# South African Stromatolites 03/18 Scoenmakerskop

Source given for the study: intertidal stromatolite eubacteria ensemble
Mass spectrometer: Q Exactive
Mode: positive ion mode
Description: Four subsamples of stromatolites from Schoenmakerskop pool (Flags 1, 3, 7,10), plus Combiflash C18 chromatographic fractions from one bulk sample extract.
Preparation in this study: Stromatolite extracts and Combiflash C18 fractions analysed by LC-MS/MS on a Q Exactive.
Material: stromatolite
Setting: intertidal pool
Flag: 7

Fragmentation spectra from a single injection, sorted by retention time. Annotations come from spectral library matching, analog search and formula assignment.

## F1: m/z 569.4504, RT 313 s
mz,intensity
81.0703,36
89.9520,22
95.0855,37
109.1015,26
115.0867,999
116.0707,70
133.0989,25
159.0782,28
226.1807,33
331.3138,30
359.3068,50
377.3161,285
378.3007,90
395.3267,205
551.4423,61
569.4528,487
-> C32H61N2O6+; most likely C32H60N2O6 as [M+H]+. No structure assigned. Class: Carboxylic acids and derivatives. (p = 0.99).
Annotated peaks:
115.0867: C5H11N2O+
116.0707: C5H10NO2+
377.3161: C23H41N2O2+
378.3007: C23H40NO3+
395.3267: C23H43N2O3+
551.4423: C32H59N2O5+ loss of H2O
569.4528: precursor

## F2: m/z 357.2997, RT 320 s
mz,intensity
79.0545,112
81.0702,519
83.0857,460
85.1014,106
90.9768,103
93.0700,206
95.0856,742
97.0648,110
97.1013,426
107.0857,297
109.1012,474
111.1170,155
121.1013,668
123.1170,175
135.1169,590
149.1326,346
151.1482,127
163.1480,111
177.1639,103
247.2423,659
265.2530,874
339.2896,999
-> C21H40O4, seen as [M+H]+: MG 18:1. Class: monoacylglycerol.
Annotated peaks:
81.0702: C6H9+
83.0857: C6H11+
85.1014: C6H13+
93.0700: C7H9+
95.0856: C7H11+
97.0648: C6H9O+
97.1013: C7H13+
107.0857: C8H11+
109.1012: C8H13+
111.1170: C8H15+
121.1013: C9H13+
123.1170: C9H15+
135.1169: C10H15+
149.1326: C11H17+
151.1482: C11H19+
163.1480: C12H19+
177.1639: C13H21+
247.2423: C18H31+
265.2530: C18H33O+ loss of C3H8O3
339.2896: C21H39O3+ loss of H2O

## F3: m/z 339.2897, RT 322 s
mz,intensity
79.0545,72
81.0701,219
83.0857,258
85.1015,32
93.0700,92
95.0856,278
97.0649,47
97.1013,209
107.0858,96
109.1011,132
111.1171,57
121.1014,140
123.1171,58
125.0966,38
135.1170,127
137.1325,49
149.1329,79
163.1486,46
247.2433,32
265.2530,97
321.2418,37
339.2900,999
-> The ion is C21H39O3+. Class: Glycerolipids. (p = 1.00).
Annotated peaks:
79.0545: C6H7+
81.0701: C6H9+
83.0857: C6H11+
85.1015: C6H13+
93.0700: C7H9+
95.0856: C7H11+
97.0649: C6H9O+
97.1013: C7H13+
107.0858: C8H11+
109.1011: C8H13+
111.1171: C8H15+
121.1014: C9H13+
123.1171: C9H15+
125.0966: C8H13O+
135.1170: C10H15+
137.1325: C10H17+
149.1329: C11H17+
163.1486: C12H19+
247.2433: C18H31+ loss of C3H8O3
265.2530: C18H33O+ loss of C3H6O2
339.2900: precursor

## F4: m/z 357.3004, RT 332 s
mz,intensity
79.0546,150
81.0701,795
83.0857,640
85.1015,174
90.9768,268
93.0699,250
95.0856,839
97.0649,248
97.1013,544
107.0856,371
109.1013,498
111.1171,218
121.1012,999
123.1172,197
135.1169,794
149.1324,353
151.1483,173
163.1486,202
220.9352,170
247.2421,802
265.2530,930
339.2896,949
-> Lipid MG 18:1 (C21H40O4, [M+H]+), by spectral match. Class: monoacylglycerol.
Annotated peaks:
81.0701: C6H9+
83.0857: C6H11+
85.1015: C6H13+
93.0699: C7H9+
95.0856: C7H11+
97.0649: C6H9O+
97.1013: C7H13+
107.0856: C8H11+
109.1013: C8H13+
111.1171: C8H15+
121.1012: C9H13+
123.1172: C9H15+
135.1169: C10H15+
149.1324: C11H17+
151.1483: C11H19+
163.1486: C12H19+
247.2421: C18H31+
265.2530: C18H33O+ loss of C3H8O3
339.2896: C21H39O3+ loss of H2O

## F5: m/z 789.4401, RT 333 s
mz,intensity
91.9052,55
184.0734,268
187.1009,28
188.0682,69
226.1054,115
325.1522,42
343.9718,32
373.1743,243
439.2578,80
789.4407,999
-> No confident match or formula.

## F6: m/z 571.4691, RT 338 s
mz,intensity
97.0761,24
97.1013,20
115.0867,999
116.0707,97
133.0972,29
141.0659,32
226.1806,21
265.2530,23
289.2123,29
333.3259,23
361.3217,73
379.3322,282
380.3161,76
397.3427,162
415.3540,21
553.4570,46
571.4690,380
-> C32H63N2O6+; most likely C32H62N2O6 as [M+H]+. No structure assigned. Class: Carboxylic acids and derivatives. (p = 0.99).
Annotated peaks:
115.0867: C5H11N2O+
116.0707: C5H10NO2+
379.3322: C23H43N2O2+
380.3161: C23H42NO3+
397.3427: C23H45N2O3+
553.4570: C32H61N2O5+ loss of H2O
571.4690: precursor

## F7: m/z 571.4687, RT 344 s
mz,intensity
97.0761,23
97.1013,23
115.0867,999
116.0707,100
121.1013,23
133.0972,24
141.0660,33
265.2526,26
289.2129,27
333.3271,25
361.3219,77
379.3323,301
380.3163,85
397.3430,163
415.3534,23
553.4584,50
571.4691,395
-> C32H63N2O6+; most likely C32H62N2O6 as [M+H]+. No structure assigned. Class: Carboxylic acids and derivatives. (p = 0.99).
Annotated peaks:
115.0867: C5H11N2O+
116.0707: C5H10NO2+
379.3323: C23H43N2O2+
380.3163: C23H42NO3+
397.3430: C23H45N2O3+
553.4584: C32H61N2O5+ loss of H2O
571.4691: precursor

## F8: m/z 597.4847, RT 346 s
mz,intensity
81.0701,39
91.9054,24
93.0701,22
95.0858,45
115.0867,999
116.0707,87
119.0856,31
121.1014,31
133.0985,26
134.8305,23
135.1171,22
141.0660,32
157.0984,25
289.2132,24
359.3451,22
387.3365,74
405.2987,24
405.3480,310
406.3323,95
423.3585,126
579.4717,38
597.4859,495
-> C34H65N2O6+; most likely C34H64N2O6 as [M+H]+. No structure assigned. Class: Carboxylic acids and derivatives. (p = 0.95).
Annotated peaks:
95.0858: C7H11+
115.0867: C5H11N2O+
116.0707: C5H10NO2+
405.3480: C25H45N2O2+
406.3323: C25H44NO3+
423.3585: C25H47N2O3+
597.4859: precursor

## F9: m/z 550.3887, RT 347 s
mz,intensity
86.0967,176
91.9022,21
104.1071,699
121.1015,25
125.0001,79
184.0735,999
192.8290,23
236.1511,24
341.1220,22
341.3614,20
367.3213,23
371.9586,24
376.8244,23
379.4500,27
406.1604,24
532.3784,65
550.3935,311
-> Fragments are those of a lysophosphatidylcholine. Mass fits LPC 20:1, C28H56NO7P, as [M+H]+.
Annotated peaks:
86.0967: C5H12N+
104.1071: C5H14NO+
125.0001: C2H6O4P+
184.0735: C5H15NO4P+
532.3784: C28H55NO6P+ loss of H2O
550.3935: precursor

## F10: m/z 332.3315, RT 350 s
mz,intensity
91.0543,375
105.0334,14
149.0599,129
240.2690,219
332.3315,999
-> The ion is C23H42N+. Class: Benzene and substituted derivatives. (p = 1.00).
Annotated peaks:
91.0543: C7H7+
240.2690: C16H34N+ loss of C7H8
332.3315: precursor

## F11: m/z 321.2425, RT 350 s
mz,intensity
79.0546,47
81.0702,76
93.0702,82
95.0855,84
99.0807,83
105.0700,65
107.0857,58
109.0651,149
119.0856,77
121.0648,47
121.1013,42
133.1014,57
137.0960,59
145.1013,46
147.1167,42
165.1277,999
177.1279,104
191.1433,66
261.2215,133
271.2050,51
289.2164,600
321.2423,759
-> The ion is C20H33O3+. (p = 0.92).
Annotated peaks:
79.0546: C6H7+
81.0702: C6H9+
93.0702: C7H9+
95.0855: C7H11+
99.0807: C6H11O+
105.0700: C8H9+
107.0857: C8H11+
109.0651: C7H9O+
119.0856: C9H11+
121.0648: C8H9O+
121.1013: C9H13+
133.1014: C10H13+
137.0960: C9H13O+
145.1013: C11H13+
147.1167: C11H15+
165.1277: C11H17O+
177.1279: C12H17O+
191.1433: C13H19O+
261.2215: C18H29O+ loss of C2H4O2
271.2050: C19H27O+ loss of CH6O2
289.2164: C19H29O2+ loss of CH4O
321.2423: precursor

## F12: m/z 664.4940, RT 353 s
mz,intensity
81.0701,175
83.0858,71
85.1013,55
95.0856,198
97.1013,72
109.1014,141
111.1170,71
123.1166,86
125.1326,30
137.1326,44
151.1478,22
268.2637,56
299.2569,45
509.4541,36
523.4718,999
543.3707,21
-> Level 3: PE 30:0 | C35H70NO8P | [M+H]+.
Annotated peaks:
81.0701: C6H9+
83.0858: C6H11+
85.1013: C6H13+
95.0856: C7H11+
97.1013: C7H13+
109.1014: C8H13+
111.1170: C8H15+
123.1166: C9H15+
137.1326: C10H17+
268.2637: C17H34NO+
299.2569: C18H35O3+
523.4718: C33H63O4+

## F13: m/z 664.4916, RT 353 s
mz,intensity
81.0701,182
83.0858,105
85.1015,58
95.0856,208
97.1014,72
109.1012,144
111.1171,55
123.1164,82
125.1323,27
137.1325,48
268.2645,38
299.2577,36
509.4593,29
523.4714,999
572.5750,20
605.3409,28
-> phosphatidylethanolamine; PE 30:0; C35H70NO8P; [M+H]+.
Annotated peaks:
81.0701: C6H9+
83.0858: C6H11+
85.1015: C6H13+
95.0856: C7H11+
97.1014: C7H13+
109.1012: C8H13+
111.1171: C8H15+
123.1164: C9H15+
137.1325: C10H17+
523.4714: C33H63O4+

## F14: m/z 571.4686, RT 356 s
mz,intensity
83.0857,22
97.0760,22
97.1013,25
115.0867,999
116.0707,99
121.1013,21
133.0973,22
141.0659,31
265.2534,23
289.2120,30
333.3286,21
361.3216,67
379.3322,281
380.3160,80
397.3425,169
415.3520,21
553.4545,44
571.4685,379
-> C32H63N2O6+; most likely C32H62N2O6 as [M+H]+. No structure assigned. Class: Carboxylic acids and derivatives. (p = 0.99).
Annotated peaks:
115.0867: C5H11N2O+
116.0707: C5H10NO2+
379.3322: C23H43N2O2+
380.3160: C23H42NO3+
397.3425: C23H45N2O3+
571.4685: precursor

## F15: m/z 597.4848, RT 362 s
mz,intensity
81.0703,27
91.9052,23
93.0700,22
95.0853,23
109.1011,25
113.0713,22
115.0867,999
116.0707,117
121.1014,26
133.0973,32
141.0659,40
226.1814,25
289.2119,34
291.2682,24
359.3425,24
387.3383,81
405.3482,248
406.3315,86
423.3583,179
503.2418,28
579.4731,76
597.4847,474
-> C34H65N2O6+; most likely C34H64N2O6 as [M+H]+. No structure assigned. Class: Carboxylic acids and derivatives. (p = 0.95).
Annotated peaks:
115.0867: C5H11N2O+
116.0707: C5H10NO2+
141.0659: C6H9N2O2+
405.3482: C25H45N2O2+
406.3315: C25H44NO3+
423.3583: C25H47N2O3+
579.4731: C34H63N2O5+ loss of H2O
597.4847: precursor

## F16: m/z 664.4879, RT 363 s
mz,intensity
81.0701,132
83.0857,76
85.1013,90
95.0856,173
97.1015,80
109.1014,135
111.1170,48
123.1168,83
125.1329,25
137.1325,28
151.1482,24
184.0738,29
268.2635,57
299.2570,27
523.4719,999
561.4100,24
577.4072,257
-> Lipid: PE 30:0 (C35H70NO8P, [M+H]+).
Annotated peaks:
81.0701: C6H9+
83.0857: C6H11+
85.1013: C6H13+
95.0856: C7H11+
97.1015: C7H13+
109.1014: C8H13+
111.1170: C8H15+
123.1168: C9H15+
268.2635: C17H34NO+
523.4719: C33H63O4+

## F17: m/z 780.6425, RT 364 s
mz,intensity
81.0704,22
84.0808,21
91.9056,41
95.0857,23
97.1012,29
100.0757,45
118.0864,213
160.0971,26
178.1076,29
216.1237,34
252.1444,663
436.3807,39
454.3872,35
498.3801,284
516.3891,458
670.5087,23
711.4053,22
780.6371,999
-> No annotation.

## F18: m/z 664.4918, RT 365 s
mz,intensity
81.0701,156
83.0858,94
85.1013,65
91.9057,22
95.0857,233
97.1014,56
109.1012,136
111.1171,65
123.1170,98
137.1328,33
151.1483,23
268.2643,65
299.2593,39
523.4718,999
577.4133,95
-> PE 30:0, C35H70NO8P, [M+H]+; phosphatidylethanolamine by its class-specific fragments.
Annotated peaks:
81.0701: C6H9+
83.0858: C6H11+
85.1013: C6H13+
95.0857: C7H11+
97.1014: C7H13+
109.1012: C8H13+
111.1171: C8H15+
123.1170: C9H15+
268.2643: C17H34NO+
523.4718: C33H63O4+

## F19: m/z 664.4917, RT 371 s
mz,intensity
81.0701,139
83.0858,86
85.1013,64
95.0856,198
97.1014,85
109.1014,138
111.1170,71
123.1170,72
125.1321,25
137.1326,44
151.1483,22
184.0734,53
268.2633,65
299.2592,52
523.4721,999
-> The ion is C35H71NO8P+. Class: Glycerophospholipids. (p = 1.00).
Annotated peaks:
81.0701: C6H9+
83.0858: C6H11+
85.1013: C6H13+
95.0856: C7H11+
97.1014: C7H13+
109.1014: C8H13+
111.1170: C8H15+
123.1170: C9H15+
137.1326: C10H17+
184.0734: C5H15NO4P+
268.2633: C17H34NO+
299.2592: C18H35O3+
523.4721: C33H63O4+

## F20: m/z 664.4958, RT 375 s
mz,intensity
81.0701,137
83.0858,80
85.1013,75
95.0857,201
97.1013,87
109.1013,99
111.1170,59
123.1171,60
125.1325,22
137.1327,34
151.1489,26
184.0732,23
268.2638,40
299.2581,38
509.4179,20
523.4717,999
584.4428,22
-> The ion is C35H71NO8P+. Class: Glycerophospholipids. (p = 1.00).
Annotated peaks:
81.0701: C6H9+
83.0858: C6H11+
85.1013: C6H13+
95.0857: C7H11+
97.1013: C7H13+
109.1013: C8H13+
111.1170: C8H15+
123.1171: C9H15+
523.4717: C33H63O4+
